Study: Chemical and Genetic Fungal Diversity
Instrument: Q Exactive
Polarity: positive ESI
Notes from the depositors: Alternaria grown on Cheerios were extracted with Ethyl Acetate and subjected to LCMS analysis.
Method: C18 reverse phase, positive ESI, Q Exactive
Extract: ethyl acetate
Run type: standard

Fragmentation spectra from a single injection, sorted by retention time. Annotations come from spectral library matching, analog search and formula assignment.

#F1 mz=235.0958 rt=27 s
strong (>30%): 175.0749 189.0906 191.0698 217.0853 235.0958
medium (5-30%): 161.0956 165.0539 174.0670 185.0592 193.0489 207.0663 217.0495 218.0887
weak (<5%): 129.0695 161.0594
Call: C13H15O4+; most likely C13H14O4 as [M+H]+. No structure assigned.
Fragment ions: 235.0958 = C13H15O4+ precursor | 217.0853 = C13H13O3+ loss of H2O | 193.0489 = C10H9O4+ loss of C3H6 | 191.0698 = C11H11O3+ loss of C2H4O | 189.0906 = C12H13O2+ loss of CH2O2 | 185.0592 = C12H9O2+ loss of CH6O2 | 175.0749 = C11H11O2+ loss of C2H4O2 | 174.0670 = C11H10O2+• | 165.0539 = C9H9O3+ loss of C4H6O | 161.0956 = C11H13O+ loss of C2H2O3 | 161.0594 = C10H9O2+ loss of C3H6O2 | 129.0695 = C10H9+ loss of C3H6O4

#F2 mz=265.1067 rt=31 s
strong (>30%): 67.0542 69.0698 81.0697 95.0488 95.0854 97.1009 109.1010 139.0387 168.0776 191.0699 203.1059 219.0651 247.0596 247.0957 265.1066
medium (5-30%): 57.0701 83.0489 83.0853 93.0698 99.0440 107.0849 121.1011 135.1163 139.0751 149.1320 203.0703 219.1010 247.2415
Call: Composition C14H17O5+; not identified further.
Fragment ions: 265.1066 = C14H17O5+ precursor | 247.0957 = C14H15O4+ loss of H2O | 219.1010 = C13H15O3+ loss of CH2O2 | 219.0651 = C12H11O4+ loss of C2H6O | 203.1059 = C13H15O2+ loss of CH2O3 | 203.0703 = C12H11O3+ loss of C2H6O2 | 191.0699 = C11H11O3+ loss of C3H6O2 | 168.0776 = C9H12O3+• | 149.1320 = C11H17+ loss of C3O5 | 139.0751 = C8H11O2+ loss of C6H6O3 | 139.0387 = C7H7O3+ loss of C7H10O2 | 135.1163 = C10H15+ loss of C4H2O5 | 121.1011 = C9H13+ loss of C5H4O5 | 109.1010 = C8H13+ loss of C6H4O5 | 107.0849 = C8H11+ loss of C6H6O5 | 99.0440 = C5H7O2+ loss of C9H10O3 | 97.1009 = C7H13+ loss of C7H4O5 | 95.0854 = C7H11+ loss of C7H6O5 | 95.0488 = C6H7O+ loss of C8H10O4 | 93.0698 = C7H9+ loss of C7H8O5 | 83.0853 = C6H11+ loss of C8H6O5 | 83.0489 = C5H7O+ loss of C9H10O4 | 81.0697 = C6H9+ loss of C8H8O5 | 69.0698 = C5H9+ loss of C9H8O5 | 67.0542 = C5H7+ loss of C9H10O5 | 57.0701 = C4H9+

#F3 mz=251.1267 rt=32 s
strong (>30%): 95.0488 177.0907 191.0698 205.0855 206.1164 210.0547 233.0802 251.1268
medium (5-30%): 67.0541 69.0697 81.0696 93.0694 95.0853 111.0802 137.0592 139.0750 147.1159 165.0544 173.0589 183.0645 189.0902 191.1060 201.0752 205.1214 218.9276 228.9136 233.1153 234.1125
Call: C14H19O4+; most likely C14H18O4 as [M+H]+. No structure assigned.
Fragment ions: 251.1268 = C14H19O4+ precursor | 205.1214 = C13H17O2+ loss of CH2O2 | 205.0855 = C12H13O3+ loss of C2H6O | 191.1060 = C12H15O2+ loss of C2H4O2 | 191.0698 = C11H11O3+ loss of C3H8O | 189.0902 = C12H13O2+ loss of C2H6O2 | 183.0645 = C9H11O4+ loss of C5H8 | 177.0907 = C11H13O2+ loss of C3H6O2 | 173.0589 = C11H9O2+ loss of C3H10O2 | 165.0544 = C9H9O3+ loss of C5H10O | 147.1159 = C11H15+ loss of C3H4O4 | 139.0750 = C8H11O2+ loss of C6H8O2 | 137.0592 = C8H9O2+ loss of C6H10O2 | 111.0802 = C7H11O+ loss of C7H8O3 | 95.0853 = C7H11+ loss of C7H8O4 | 95.0488 = C6H7O+ loss of C8H12O3 | 93.0694 = C7H9+ loss of C7H10O4 | 81.0696 = C6H9+ loss of C8H10O4 | 69.0697 = C5H9+ loss of C9H10O4 | 67.0541 = C5H7+ loss of C9H12O4
Chance of each structure for C14H18O4 [M+H]+: CC=CC=CC(=O)CCC1(C)OC(O)=C(C)C1=O, p=0.15 | 8,9-dihydro-12-hydroxysorbicillin, Cc1cc(C(=O)CCC=CCO)c(O)c(C)c1O, p=0.04 | none of these, p=0.81

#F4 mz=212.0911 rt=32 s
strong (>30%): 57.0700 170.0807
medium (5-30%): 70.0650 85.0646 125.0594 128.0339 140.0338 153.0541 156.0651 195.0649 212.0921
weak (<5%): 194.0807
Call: Composition C10H14NO4+; not identified further.
Fragment ions: 212.0921 = C10H14NO4+ precursor | 195.0649 = C10H11O4+ loss of NH3 | 194.0807 = C10H12NO3+ loss of H2O | 170.0807 = C8H12NO3+ loss of C2H2O | 156.0651 = C7H10NO3+ loss of C3H4O | 153.0541 = C8H9O3+ loss of C2H5NO | 140.0338 = C6H6NO3+ loss of C4H8O | 128.0339 = C5H6NO3+ loss of C5H8O | 125.0594 = C7H9O2+ loss of C3H5NO2 | 85.0646 = C5H9O+ loss of C5H5NO3 | 70.0650 = C4H8N+ loss of C6H6O4 | 57.0700 = C4H9+ loss of C6H5NO4

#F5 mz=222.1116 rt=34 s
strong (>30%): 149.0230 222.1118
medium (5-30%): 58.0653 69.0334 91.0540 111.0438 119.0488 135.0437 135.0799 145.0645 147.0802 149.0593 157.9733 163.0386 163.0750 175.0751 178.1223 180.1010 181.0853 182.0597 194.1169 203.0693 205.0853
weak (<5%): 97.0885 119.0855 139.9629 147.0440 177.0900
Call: Composition C12H16NO3+; not identified further.
Fragment ions: 222.1118 = C12H16NO3+ precursor | 205.0853 = C12H13O3+ loss of NH3 | 194.1169 = C11H16NO2+ loss of CO | 181.0853 = C10H13O3+ loss of C2H3N | 180.1010 = C10H14NO2+ loss of C2H2O | 178.1223 = C11H16NO+ loss of CO2 | 177.0900 = C11H13O2+ loss of CH3NO | 175.0751 = C11H11O2+ loss of CH5NO | 163.0750 = C10H11O2+ loss of C2H5NO | 163.0386 = C9H7O3+ loss of C3H9N | 149.0593 = C9H9O2+ loss of C3H7NO | 149.0230 = C8H5O3+ loss of C4H11N | 147.0802 = C10H11O+ loss of C2H5NO2 | 147.0440 = C9H7O2+ loss of C3H9NO | 145.0645 = C10H9O+ loss of C2H7NO2 | 135.0799 = C9H11O+ loss of C3H5NO2 | 135.0437 = C8H7O2+ loss of C4H9NO | 119.0855 = C9H11+ loss of C3H5NO3 | 119.0488 = C8H7O+ loss of C4H9NO2 | 111.0438 = C6H7O2+ loss of C6H9NO | 91.0540 = C7H7+ loss of C5H9NO3 | 69.0334 = C4H5O+ loss of C8H11NO2

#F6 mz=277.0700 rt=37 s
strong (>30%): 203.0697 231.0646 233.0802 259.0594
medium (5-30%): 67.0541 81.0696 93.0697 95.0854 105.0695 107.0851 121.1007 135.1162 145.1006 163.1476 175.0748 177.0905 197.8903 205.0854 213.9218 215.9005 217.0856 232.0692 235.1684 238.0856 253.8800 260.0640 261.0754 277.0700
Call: C14H13O6+; most likely C14H12O6 as [M+H]+. No structure assigned.
Fragment ions: 277.0700 = C14H13O6+ precursor | 259.0594 = C14H11O5+ loss of H2O | 233.0802 = C13H13O4+ loss of CO2 | 231.0646 = C13H11O4+ loss of CH2O2 | 205.0854 = C12H13O3+ loss of C2O3 | 203.0697 = C12H11O3+ loss of C2H2O3 | 177.0905 = C11H13O2+ loss of C3O4 | 175.0748 = C11H11O2+ loss of C3H2O4 | 145.1006 = C11H13+ loss of C3O6 | 105.0695 = C8H9+ loss of C6H4O6 | 93.0697 = C7H9+ loss of C7H4O6 | 81.0696 = C6H9+ loss of C8H4O6 | 67.0541 = C5H7+

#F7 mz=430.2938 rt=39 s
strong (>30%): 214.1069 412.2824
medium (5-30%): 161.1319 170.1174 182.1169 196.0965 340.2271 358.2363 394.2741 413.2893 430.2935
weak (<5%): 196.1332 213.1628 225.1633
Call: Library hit: CCC(C)c1c(O)c(C(=O)C2C3C(C)CC(C)CC3C=CC2C2(C)OC2C)c(O)n1C; C26H39NO4; [M+H]+.
Fragment ions: 430.2935 = C26H40NO4+ precursor | 412.2824 = C26H38NO3+ loss of H2O | 394.2741 = C26H36NO2+ loss of 2 H2O | 358.2363 = C22H32NO3+ (piece *C1C=CC2CC(C)CC(C)C2C1C(=O)c1c(O)c(C(C)CC)n(C)c1O) | 340.2271 = C22H30NO2+ loss of C4H10O2 | 225.1633 = C17H21+ | 214.1069 = C10H16NO4+ | 213.1628 = C16H21+ | 196.1332 = C11H18NO2+ | 196.0965 = C10H14NO3+ (piece *C(=O)c1c(O)c(C(C)CC)n(C)c1O) | 182.1169 = C10H16NO2+ | 170.1174 = C9H16NO2+ (piece *c1c(O)c(C(C)CC)n(C)c1O) | 161.1319 = C12H17+

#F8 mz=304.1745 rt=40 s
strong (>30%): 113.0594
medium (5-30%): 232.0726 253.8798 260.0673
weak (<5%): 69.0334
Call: C14H26NO6+; most likely C14H22O6 as [M+NH4]+. No structure assigned. Class: Carboxylic acids and derivatives.
Fragment ions: 113.0594 = C6H9O2+ loss of C8H17NO4 | 69.0334 = C4H5O+
Chance of each structure for C14H22O6 [M+NH4]+: C=C(C)C(=O)OCCOCCOCCOC(=O)C(=C)C, p=0.48 | none of these, p=0.52

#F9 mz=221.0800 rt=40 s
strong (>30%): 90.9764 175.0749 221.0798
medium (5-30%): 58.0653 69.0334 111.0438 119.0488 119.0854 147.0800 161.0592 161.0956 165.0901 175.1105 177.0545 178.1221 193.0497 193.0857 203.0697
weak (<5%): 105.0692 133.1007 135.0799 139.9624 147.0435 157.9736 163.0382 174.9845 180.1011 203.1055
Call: Composition C12H13O4+; not identified further.
Fragment ions: 221.0798 = C12H13O4+ precursor | 203.0697 = C12H11O3+ loss of H2O | 193.0857 = C11H13O3+ loss of CO | 193.0497 = C10H9O4+ loss of C2H4 | 177.0545 = C10H9O3+ loss of C2H4O | 175.0749 = C11H11O2+ loss of CH2O2 | 165.0901 = C10H13O2+ loss of C2O2 | 163.0382 = C9H7O3+ loss of C3H6O | 161.0592 = C10H9O2+ loss of C2H4O2 | 147.0800 = C10H11O+ loss of C2H2O3 | 147.0435 = C9H7O2+ loss of C3H6O2 | 135.0799 = C9H11O+ loss of C3H2O3 | 133.1007 = C10H13+ loss of C2O4 | 119.0854 = C9H11+ loss of C3H2O4 | 119.0488 = C8H7O+ loss of C4H6O3 | 111.0438 = C6H7O2+ loss of C6H6O2 | 105.0692 = C8H9+ loss of C4H4O4 | 69.0334 = C4H5O+ loss of C8H8O3

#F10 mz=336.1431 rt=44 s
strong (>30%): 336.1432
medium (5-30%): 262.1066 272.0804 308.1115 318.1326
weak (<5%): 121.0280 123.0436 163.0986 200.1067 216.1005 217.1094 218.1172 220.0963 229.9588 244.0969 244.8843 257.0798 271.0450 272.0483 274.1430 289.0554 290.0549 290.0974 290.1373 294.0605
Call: C17H22NO6+; most likely C17H21NO6 as [M+H]+. No structure assigned.
Fragment ions: 336.1432 = C17H22NO6+ precursor | 318.1326 = C17H20NO5+ loss of H2O | 308.1115 = C15H18NO6+ loss of C2H4 | 290.1373 = C16H20NO4+ loss of CH2O2 | 274.1430 = C16H20NO3+ loss of CH2O3 | 262.1066 = C14H16NO4+ loss of C3H6O2 | 257.0798 = C15H13O4+ loss of C2H9NO2 | 244.0969 = C14H14NO3+ loss of C3H8O3 | 220.0963 = C12H14NO3+ loss of C5H8O3 | 218.1172 = C13H16NO2+ loss of C4H6O4 | 216.1005 = C13H14NO2+ loss of C4H8O4 | 200.1067 = C13H14NO+ loss of C4H8O5 | 163.0986 = C10H13NO+• | 123.0436 = C7H7O2+ | 121.0280 = C7H5O2+

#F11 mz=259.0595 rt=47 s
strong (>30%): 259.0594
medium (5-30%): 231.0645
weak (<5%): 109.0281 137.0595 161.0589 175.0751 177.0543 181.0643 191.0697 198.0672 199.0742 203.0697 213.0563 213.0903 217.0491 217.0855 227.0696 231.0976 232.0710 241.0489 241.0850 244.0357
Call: Composition C14H11O5+; not identified further.
Fragment ions: 259.0594 = C14H11O5+ precursor | 241.0489 = C14H9O4+ loss of H2O | 231.0645 = C13H11O4+ loss of CO | 217.0491 = C12H9O4+ loss of C2H2O | 203.0697 = C12H11O3+ loss of C2O2 | 181.0643 = C13H9O+ loss of CH2O4 | 177.0543 = C10H9O3+ loss of C4H2O2 | 175.0751 = C11H11O2+ loss of C3O3 | 161.0589 = C10H9O2+ loss of C4H2O3 | 109.0281 = C6H5O2+ loss of C8H6O3

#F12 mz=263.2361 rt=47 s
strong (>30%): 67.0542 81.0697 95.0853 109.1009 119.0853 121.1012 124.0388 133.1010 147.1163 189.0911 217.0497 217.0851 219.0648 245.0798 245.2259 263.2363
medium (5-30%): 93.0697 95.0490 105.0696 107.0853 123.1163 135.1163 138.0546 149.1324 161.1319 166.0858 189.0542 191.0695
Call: Composition C18H31O+; not identified further.
Fragment ions: 263.2363 = C18H31O+ precursor | 245.2259 = C18H29+ loss of H2O | 161.1319 = C12H17+ loss of C6H14O | 149.1324 = C11H17+ loss of C7H14O | 147.1163 = C11H15+ loss of C7H16O | 135.1163 = C10H15+ loss of C8H16O | 133.1010 = C10H13+ loss of C8H18O | 123.1163 = C9H15+ loss of C9H16O | 121.1012 = C9H13+ loss of C9H18O | 119.0853 = C9H11+ loss of C9H20O | 109.1009 = C8H13+ loss of C10H18O | 107.0853 = C8H11+ loss of C10H20O | 105.0696 = C8H9+ loss of C10H22O | 95.0853 = C7H11+ loss of C11H20O | 95.0490 = C6H7O+ loss of C12H24 | 93.0697 = C7H9+ loss of C11H22O | 81.0697 = C6H9+ loss of C12H22O | 67.0542 = C5H7+ loss of C13H24O

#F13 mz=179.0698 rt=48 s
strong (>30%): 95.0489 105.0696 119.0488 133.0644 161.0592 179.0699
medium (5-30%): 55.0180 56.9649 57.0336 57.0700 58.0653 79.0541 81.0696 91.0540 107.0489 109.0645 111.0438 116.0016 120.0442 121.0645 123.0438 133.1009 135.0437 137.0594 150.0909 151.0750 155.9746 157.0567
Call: C10H11O3+; most likely C10H10O3 as [M+H]+. No structure assigned.
Fragment ions: 179.0699 = C10H11O3+ precursor | 161.0592 = C10H9O2+ loss of H2O | 151.0750 = C9H11O2+ loss of CO | 137.0594 = C8H9O2+ loss of C2H2O | 135.0437 = C8H7O2+ loss of C2H4O | 133.0644 = C9H9O+ loss of CH2O2 | 123.0438 = C7H7O2+ loss of C3H4O | 121.0645 = C8H9O+ loss of C2H2O2 | 119.0488 = C8H7O+ loss of C2H4O2 | 111.0438 = C6H7O2+ loss of C4H4O | 109.0645 = C7H9O+ loss of C3H2O2 | 107.0489 = C7H7O+ loss of C3H4O2 | 105.0696 = C8H9+ loss of C2H2O3 | 95.0489 = C6H7O+ loss of C4H4O2 | 91.0540 = C7H7+ loss of C3H4O3 | 81.0696 = C6H9+ loss of C4H2O3 | 79.0541 = C6H7+ loss of C4H4O3 | 57.0336 = C3H5O+ loss of C7H6O2 | 55.0180 = C3H3O+ loss of C7H8O2

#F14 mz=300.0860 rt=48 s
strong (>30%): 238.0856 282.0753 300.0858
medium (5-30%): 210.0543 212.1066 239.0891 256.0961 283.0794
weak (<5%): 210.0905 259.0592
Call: C16H14NO5+; most likely C16H13NO5 as [M+H]+. No structure assigned.
Fragment ions: 300.0858 = C16H14NO5+ precursor | 282.0753 = C16H12NO4+ loss of H2O | 259.0592 = C14H11O5+ loss of C2H3N | 256.0961 = C15H14NO3+ loss of CO2 | 238.0856 = C15H12NO2+ loss of CH2O3 | 212.1066 = C14H14NO+ loss of C2O4 | 210.0905 = C14H12NO+ loss of C2H2O4 | 210.0543 = C13H8NO2+ loss of C3H6O3

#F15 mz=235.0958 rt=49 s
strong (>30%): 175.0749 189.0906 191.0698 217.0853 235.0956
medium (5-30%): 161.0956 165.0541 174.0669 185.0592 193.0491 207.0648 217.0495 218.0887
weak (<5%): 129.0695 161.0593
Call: C13H15O4+; most likely C13H14O4 as [M+H]+. No structure assigned.
Fragment ions: 235.0956 = C13H15O4+ precursor | 217.0853 = C13H13O3+ loss of H2O | 207.0648 = C11H11O4+ loss of C2H4 | 193.0491 = C10H9O4+ loss of C3H6 | 191.0698 = C11H11O3+ loss of C2H4O | 189.0906 = C12H13O2+ loss of CH2O2 | 185.0592 = C12H9O2+ loss of CH6O2 | 175.0749 = C11H11O2+ loss of C2H4O2 | 174.0669 = C11H10O2+• | 165.0541 = C9H9O3+ loss of C4H6O | 161.0956 = C11H13O+ loss of C2H2O3 | 161.0593 = C10H9O2+ loss of C3H6O2 | 129.0695 = C10H9+ loss of C3H6O4

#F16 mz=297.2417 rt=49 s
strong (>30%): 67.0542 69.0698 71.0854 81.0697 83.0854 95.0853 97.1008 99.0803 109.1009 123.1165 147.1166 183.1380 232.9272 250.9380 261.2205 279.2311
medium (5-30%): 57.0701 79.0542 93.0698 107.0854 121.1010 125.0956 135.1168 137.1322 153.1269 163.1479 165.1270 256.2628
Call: Composition C18H33O3+; not identified further.
Fragment ions: 279.2311 = C18H31O2+ loss of H2O | 261.2205 = C18H29O+ loss of 2 H2O | 183.1380 = C11H19O2+ loss of C7H14O | 165.1270 = C11H17O+ loss of C7H16O2 | 163.1479 = C12H19+ loss of C6H14O3 | 153.1269 = C10H17O+ loss of C8H16O2 | 147.1166 = C11H15+ loss of C7H18O3 | 137.1322 = C10H17+ loss of C8H16O3 | 135.1168 = C10H15+ loss of C8H18O3 | 125.0956 = C8H13O+ loss of C10H20O2 | 123.1165 = C9H15+ loss of C9H18O3 | 121.1010 = C9H13+ loss of C9H20O3 | 109.1009 = C8H13+ loss of C10H20O3 | 107.0854 = C8H11+ loss of C10H22O3 | 99.0803 = C6H11O+ loss of C12H22O2 | 97.1008 = C7H13+ | 95.0853 = C7H11+ | 93.0698 = C7H9+ | 83.0854 = C6H11+ | 81.0697 = C6H9+ | 79.0542 = C6H7+ | 71.0854 = C5H11+ | 69.0698 = C5H9+ | 67.0542 = C5H7+ | 57.0701 = C4H9+

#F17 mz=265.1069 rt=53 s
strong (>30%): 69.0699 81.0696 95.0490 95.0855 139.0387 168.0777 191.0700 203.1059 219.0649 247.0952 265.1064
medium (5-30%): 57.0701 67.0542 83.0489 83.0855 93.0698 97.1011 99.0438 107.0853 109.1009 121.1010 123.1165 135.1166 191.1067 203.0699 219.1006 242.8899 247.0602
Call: Composition C14H17O5+; not identified further.
Fragment ions: 265.1064 = C14H17O5+ precursor | 247.0952 = C14H15O4+ loss of H2O | 219.1006 = C13H15O3+ loss of CH2O2 | 219.0649 = C12H11O4+ loss of C2H6O | 203.1059 = C13H15O2+ loss of CH2O3 | 203.0699 = C12H11O3+ loss of C2H6O2 | 191.1067 = C12H15O2+ loss of C2H2O3 | 191.0700 = C11H11O3+ loss of C3H6O2 | 168.0777 = C9H12O3+• | 139.0387 = C7H7O3+ loss of C7H10O2 | 135.1166 = C10H15+ loss of C4H2O5 | 121.1010 = C9H13+ loss of C5H4O5 | 109.1009 = C8H13+ loss of C6H4O5 | 107.0853 = C8H11+ loss of C6H6O5 | 99.0438 = C5H7O2+ loss of C9H10O3 | 97.1011 = C7H13+ loss of C7H4O5 | 95.0855 = C7H11+ loss of C7H6O5 | 95.0490 = C6H7O+ loss of C8H10O4 | 93.0698 = C7H9+ loss of C7H8O5 | 83.0855 = C6H11+ loss of C8H6O5 | 83.0489 = C5H7O+ loss of C9H10O4 | 81.0696 = C6H9+ loss of C8H8O5 | 69.0699 = C5H9+ loss of C9H8O5 | 67.0542 = C5H7+ loss of C9H10O5 | 57.0701 = C4H9+

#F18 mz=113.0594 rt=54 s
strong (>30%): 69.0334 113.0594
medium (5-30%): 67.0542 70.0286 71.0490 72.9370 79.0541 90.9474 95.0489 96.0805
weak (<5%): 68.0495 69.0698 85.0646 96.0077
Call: Composition C6H9O2+; not identified further.
Fragment ions: 113.0594 = C6H9O2+ precursor | 95.0489 = C6H7O+ loss of H2O | 85.0646 = C5H9O+ loss of CO | 71.0490 = C4H7O+ loss of C2H2O | 69.0698 = C5H9+ loss of CO2 | 69.0334 = C4H5O+ loss of C2H4O | 67.0542 = C5H7+ loss of CH2O2
Chance of each structure for C6H10O3 [M+H-H2O]+: (Hydroxyethyl)methacrylate, C=C(C)C(=O)OCCO, p=0.14 | none of these, p=0.86

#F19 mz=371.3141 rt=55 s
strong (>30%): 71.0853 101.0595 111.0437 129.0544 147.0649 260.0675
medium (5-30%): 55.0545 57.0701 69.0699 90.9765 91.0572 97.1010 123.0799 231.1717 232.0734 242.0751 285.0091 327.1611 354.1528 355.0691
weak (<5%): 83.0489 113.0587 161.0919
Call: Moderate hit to Di(2-ethylhexyl) adipate, CCCCC(CC)COC(=O)CCCCC(=O)OCC(CC)CCCC; C22H42O4 as [M+H]+. The formula is firmer than the structure. (Lipids and lipid-like molecules > Fatty Acyls).
Fragment ions: 147.0649 = C6H11O4+ | 129.0544 = C6H9O3+ | 111.0437 = C6H7O2+ | 101.0595 = C5H9O2+ | 83.0489 = C5H7O+ | 71.0853 = C5H11+ | 57.0701 = C4H9+ | 55.0545 = C4H7+

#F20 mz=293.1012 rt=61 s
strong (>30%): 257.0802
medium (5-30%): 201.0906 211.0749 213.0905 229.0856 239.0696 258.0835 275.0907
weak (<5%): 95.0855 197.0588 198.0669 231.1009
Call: Level 2: Altenuene | C15H16O6 | [M+H]+ | COc1cc(O)c2c(c1)C1=CC(O)C(O)CC1(C)OC2=O. Class: Organoheterocyclic compounds / Benzopyrans.
Fragment ions: 275.0907 = C15H15O5+ loss of H2O | 257.0802 = C15H13O4+ loss of 2 H2O | 239.0696 = C15H11O3+ loss of 3 H2O | 231.1009 = C14H15O3+ loss of CH2O3 | 229.0856 = C14H13O3+ loss of CH2O2 + H2O | 213.0905 = C14H13O2+ loss of CH4O4 | 211.0749 = C14H11O2+ loss of CH6O4 | 201.0906 = C13H13O2+ loss of C2H4O4 | 197.0588 = C13H9O2+ loss of C2H8O4

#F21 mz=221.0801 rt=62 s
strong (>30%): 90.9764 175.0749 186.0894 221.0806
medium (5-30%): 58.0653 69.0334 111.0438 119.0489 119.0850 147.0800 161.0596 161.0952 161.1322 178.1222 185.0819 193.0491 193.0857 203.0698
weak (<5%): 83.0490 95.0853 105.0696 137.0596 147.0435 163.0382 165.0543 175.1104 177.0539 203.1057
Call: Composition C12H13O4+; not identified further.
Fragment ions: 221.0806 = C12H13O4+ precursor | 203.0698 = C12H11O3+ loss of H2O | 193.0857 = C11H13O3+ loss of CO | 193.0491 = C10H9O4+ loss of C2H4 | 177.0539 = C10H9O3+ loss of C2H4O | 175.0749 = C11H11O2+ loss of CH2O2 | 165.0543 = C9H9O3+ loss of C3H4O | 163.0382 = C9H7O3+ loss of C3H6O | 161.0596 = C10H9O2+ loss of C2H4O2 | 147.0800 = C10H11O+ loss of C2H2O3 | 147.0435 = C9H7O2+ loss of C3H6O2 | 137.0596 = C8H9O2+ loss of C4H4O2 | 119.0850 = C9H11+ loss of C3H2O4 | 119.0489 = C8H7O+ loss of C4H6O3 | 111.0438 = C6H7O2+ loss of C6H6O2 | 105.0696 = C8H9+ loss of C4H4O4 | 83.0490 = C5H7O+ loss of C7H6O3 | 69.0334 = C4H5O+ loss of C8H8O3

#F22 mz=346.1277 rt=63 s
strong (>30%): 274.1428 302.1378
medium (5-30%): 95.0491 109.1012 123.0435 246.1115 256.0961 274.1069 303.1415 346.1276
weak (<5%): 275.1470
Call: Composition C18H20NO6+; not identified further.
Fragment ions: 346.1276 = C18H20NO6+ precursor | 302.1378 = C17H20NO4+ loss of CO2 | 274.1428 = C16H20NO3+ loss of C2O3 | 274.1069 = C15H16NO4+ loss of C3H4O2 | 256.0961 = C15H14NO3+ loss of C3H6O3 | 246.1115 = C14H16NO3+ loss of C4H4O3 | 123.0435 = C7H7O2+ | 109.1012 = C8H13+ | 95.0491 = C6H7O+
